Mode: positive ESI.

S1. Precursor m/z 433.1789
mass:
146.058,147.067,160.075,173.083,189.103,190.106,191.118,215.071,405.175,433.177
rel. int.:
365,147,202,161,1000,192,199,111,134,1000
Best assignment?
Level 2: C25H24N2O5 | [M+H]+ | c1(OCC(=O)N2CC3CC(C2)c2cccc(=O)n2C3)ccc2c3c(c(=O)oc2c1)CCC3. Belongs to Lupin alkaloids. Observed at 4.1 min.
Peak assignments: 147.067 = C6H11O4+; 160.075 = C10H10NO+; 173.083 = C8H13O4+; 189.103 = C11H13N2O+; 191.118 = C11H15N2O+; 215.071 = C13H11O3+; 433.177 = precursor

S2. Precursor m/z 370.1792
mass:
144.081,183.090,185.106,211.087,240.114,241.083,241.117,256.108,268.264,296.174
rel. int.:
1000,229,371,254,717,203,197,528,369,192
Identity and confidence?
Likely formula C20H23N3O4 ([M+H]+, ion C20H24N3O4+). Class: Carboxylic acids and derivatives. Observed at 5.3 min.
Peak assignments: 144.081 = C10H10N+; 183.090 = C12H11N2+ (C8H13NO4 lost); 185.106 = C12H13N2+ (C8H11NO4 lost); 211.087 = C13H11N2O+ (C7H13NO3 lost); 240.114 = C14H14N3O+ (C6H10O3 lost); 256.108 = C14H14N3O2+ (C6H10O2 lost); 296.174 = C18H22N3O+ (C2H2O3 lost)
Ranked candidates for C20H23N3O4 [M+H]+: CC(C)CC(C(=O)O)N1C(=O)N2CCc3c([nH]c4ccccc34)C2(C)C1=O 52%; none of these 48%

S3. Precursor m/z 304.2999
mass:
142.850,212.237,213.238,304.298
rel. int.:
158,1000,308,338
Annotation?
Composition C21H38N+; not identified further. Class: Benzene and substituted derivatives. Observed at 7.8 min.
Peak assignments: 212.237 = C14H30N+ (C7H8 lost); 304.298 = precursor

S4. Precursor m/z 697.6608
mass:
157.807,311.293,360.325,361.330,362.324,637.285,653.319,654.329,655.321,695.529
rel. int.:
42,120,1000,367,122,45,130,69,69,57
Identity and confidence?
Composition C44H86N2NaO2+; not identified further. This ion alone may not settle the call. Observed at 8.3 min.
Peak assignments: 311.293 = C20H39O2+

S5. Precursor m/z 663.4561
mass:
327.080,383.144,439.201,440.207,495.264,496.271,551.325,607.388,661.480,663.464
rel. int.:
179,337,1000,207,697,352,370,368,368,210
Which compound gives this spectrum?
Composition C42H64O4P+; not identified further. Class: Organic phosphoric acids and derivatives. Observed at 8.5 min.
Peak assignments: 383.144 = C22H24O4P+; 439.201 = C26H32O4P+; 495.264 = C30H40O4P+ (C12H24 lost); 551.325 = C34H48O4P+ (C8H16 lost); 607.388 = C38H56O4P+ (C4H8 lost)
Ranked candidates for C42H63O4P [M+H]+: Tris(2,4-di-tert-butylphenyl)phosphate, CC(C)(C)c1ccc(OP(=O)(Oc2ccc(C(C)(C)C)cc2C(C)(C)C)Oc2ccc(C(C)(C)C)cc2C(C)(C)C)c(C(C)(C)C)c1 15%; none of these 85%

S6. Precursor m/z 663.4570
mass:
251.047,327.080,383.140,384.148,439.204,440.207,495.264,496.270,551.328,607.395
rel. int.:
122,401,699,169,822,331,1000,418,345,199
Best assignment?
Formula C42H63O4P, ion [M+H]+. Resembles Tris(2,4-di-tert-butylphenyl)phosphate (C(C)(C)(C)c1cc(C(C)(C)C)ccc1OP(=O)(Oc1ccc(C(C)(C)C)cc1C(C)(C)C)Oc1ccc(C(C)(C)C)cc1C(C)(C)C) but not peak for peak; possibly an isomer. Observed at 8.6 min.
Peak assignments: 383.140 = C22H24O4P+; 439.204 = C26H32O4P+; 495.264 = C30H40O4P+ (C12H24 lost); 551.328 = C34H48O4P+ (C8H16 lost); 607.395 = C38H56O4P+ (C4H8 lost)

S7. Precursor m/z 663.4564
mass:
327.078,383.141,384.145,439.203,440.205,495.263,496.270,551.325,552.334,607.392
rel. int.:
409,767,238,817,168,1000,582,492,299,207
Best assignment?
C42H63O4P, [M+H]+: Tris(2,4-di-tert-butylphenyl)phosphate or an isomer (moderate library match). CC(C)(C)c1ccc(OP(=O)(Oc2ccc(C(C)(C)C)cc2C(C)(C)C)Oc2ccc(C(C)(C)C)cc2C(C)(C)C)c(C(C)(C)C)c1. (Organic acids and derivatives / Organic phosphoric acids and derivatives). Observed at 8.7 min.
Peak assignments: 383.141 = C22H24O4P+; 439.203 = C26H32O4P+; 495.263 = C30H40O4P+ (C12H24 lost); 551.325 = C34H48O4P+ (C8H16 lost); 607.392 = C38H56O4P+ (C4H8 lost)

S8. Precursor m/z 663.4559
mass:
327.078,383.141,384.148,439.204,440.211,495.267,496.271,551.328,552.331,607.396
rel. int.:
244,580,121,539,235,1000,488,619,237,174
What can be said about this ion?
Level 3: C42H63O4P | [M+H]+ | Tris(2,4-di-tert-butylphenyl)phosphate or isomer | CC(C)(C)c1ccc(OP(=O)(Oc2ccc(C(C)(C)C)cc2C(C)(C)C)Oc2ccc(C(C)(C)C)cc2C(C)(C)C)c(C(C)(C)C)c1. (Organic acids and derivatives > Organic phosphoric acids and derivatives). Observed at 8.7 min.
Peak assignments: 383.141 = C22H24O4P+; 439.204 = C26H32O4P+; 495.267 = C30H40O4P+ (C12H24 lost); 551.328 = C34H48O4P+ (C8H16 lost); 607.396 = C38H56O4P+ (C4H8 lost)

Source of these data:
MS platform: maXis
Preparation in this study: Compounds diluted from 10 mM DMSO stock to 10 µM in methanol; Kinetex C18 column, 7 min water-acetonitrile gradient with 0.1% formic acid; maXis qTOF, positive ESI, data-dependent MS/MS.
Sample: material: natural product library compound MLS001076861; run type: standard; method: Bruker maXis qTOF, positive ESI, C18 reversed phase LC-MS/MS
Data set: NIH Natural Products Library
Repository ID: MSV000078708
